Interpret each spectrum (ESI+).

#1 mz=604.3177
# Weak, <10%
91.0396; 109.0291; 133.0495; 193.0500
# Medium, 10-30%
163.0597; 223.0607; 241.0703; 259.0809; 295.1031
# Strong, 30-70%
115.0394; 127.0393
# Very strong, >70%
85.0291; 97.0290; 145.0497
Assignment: Ion C25H50NO15+, likely [M+NH4]+ of C25H46O15; structure open. Class: Fatty Acyls. Confidence 0.99. Eluted at 4.2 min.
Fragment ions: 85.0291: C4H5O2+ | 97.0290: C5H5O2+ | 109.0291: C6H5O2+ | 115.0394: C5H7O3+ | 127.0393: C6H7O3+ | 133.0495: C5H9O4+ | 145.0497: C6H9O4+ | 193.0500: C10H9O4+ | 223.0607: C11H11O5+ | 241.0703: C11H13O6+ | 259.0809: C11H15O7+ | 295.1031: C11H19O9+

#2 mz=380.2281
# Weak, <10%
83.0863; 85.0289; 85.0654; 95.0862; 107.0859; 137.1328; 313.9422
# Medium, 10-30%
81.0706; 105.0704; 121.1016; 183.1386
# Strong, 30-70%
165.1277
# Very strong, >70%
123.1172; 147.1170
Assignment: Ion C17H34NO8+, likely [M+NH4]+ of C17H30O8; structure open. Confidence 0.99. Eluted at 4.3 min.
Fragment ions: 81.0706: C6H9+ | 83.0863: C6H11+ | 85.0289: C4H5O2+ | 85.0654: C5H9O+ | 95.0862: C7H11+ | 105.0704: C8H9+ | 107.0859: C8H11+ | 121.1016: C9H13+ | 123.1172: C9H15+ | 137.1328: C10H17+ | 147.1170: C11H15+ | 165.1277: C11H17O+ | 183.1386: C11H19O2+
Candidates for C17H30O8 [M+NH4]+, with the chance of each: CC(CCCCCC1CCC(=O)O1)OC1OC(CO)C(O)C(O)C1O (in silico) (0.06) | CCC(CCCC1CC1CC(=O)O)OC1OC(CO)C(O)C(O)C1O (0.04) | none of these (0.90)

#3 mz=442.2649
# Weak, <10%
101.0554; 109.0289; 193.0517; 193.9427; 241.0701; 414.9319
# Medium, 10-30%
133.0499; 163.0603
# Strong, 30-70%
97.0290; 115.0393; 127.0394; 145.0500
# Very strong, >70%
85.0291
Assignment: [M+NH4]+ of C19H36O10: CCCCCCCCOC1OC(COC2OCC(O)C(O)C2O)C(O)C(O)C1O, or an isomer much like it. Confidence 0.95. Eluted at 4.6 min.
Fragment ions: 85.0291: C4H5O2+ | 97.0290: C5H5O2+ | 109.0289: C6H5O2+ | 115.0393: C5H7O3+ | 127.0394: C6H7O3+ | 133.0499: C5H9O4+ | 145.0500: C6H9O4+ | 163.0603: C6H11O5+
Candidates for C19H36O10 [M+NH4]+, with the chance of each: CCCCCCCCOC1OC(COC2OCC(O)C(O)C2O)C(O)C(O)C1O (0.14) | none of these (0.86)

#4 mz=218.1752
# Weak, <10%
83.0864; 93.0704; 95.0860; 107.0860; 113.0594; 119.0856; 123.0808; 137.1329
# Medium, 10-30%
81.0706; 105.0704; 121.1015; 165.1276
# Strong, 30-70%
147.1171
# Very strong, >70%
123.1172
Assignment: The ion is C11H24NO3+. Confidence 1.00. Eluted at 4.7 min.
Fragment ions: 81.0706: C6H9+ | 83.0864: C6H11+ | 93.0704: C7H9+ | 95.0860: C7H11+ | 105.0704: C8H9+ | 107.0860: C8H11+ | 119.0856: C9H11+ (C2H13NO3 lost) | 121.1015: C9H13+ (C2H11NO3 lost) | 123.1172: C9H15+ (C2H9NO3 lost) | 147.1171: C11H15+ (H9NO3 lost) | 165.1276: C11H17O+ (2 H2O + NH3 lost)

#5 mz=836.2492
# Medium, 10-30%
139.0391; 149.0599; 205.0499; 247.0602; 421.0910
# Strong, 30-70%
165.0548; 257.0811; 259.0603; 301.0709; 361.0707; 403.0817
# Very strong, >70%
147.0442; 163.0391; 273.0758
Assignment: The ion is C45H42NO15+. Class: Flavonoids. Confidence 0.98. Eluted at 4.8 min.
Fragment ions: 139.0391: C7H7O3+ | 147.0442: C9H7O2+ | 149.0599: C9H9O2+ | 163.0391: C9H7O3+ | 165.0548: C9H9O3+ | 205.0499: C11H9O4+ | 247.0602: C13H11O5+ | 257.0811: C15H13O4+ | 259.0603: C14H11O5+ | 273.0758: C15H13O5+ | 301.0709: C16H13O6+ | 361.0707: C21H13O6+ | 403.0817: C23H15O7+

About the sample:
Organism or sample type: Psychotria insularum
MS platform: Q Exactive
Preparation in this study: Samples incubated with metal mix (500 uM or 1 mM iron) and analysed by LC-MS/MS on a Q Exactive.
Treatment: metal mix with iron, 500 uM
Dose: 500 uM
Material: leaf extract
Data set: 10142020 Fe binding compounds
Tags: psychotria insularum, leaf extract, iron-binding, flavonol glycosides
Accession: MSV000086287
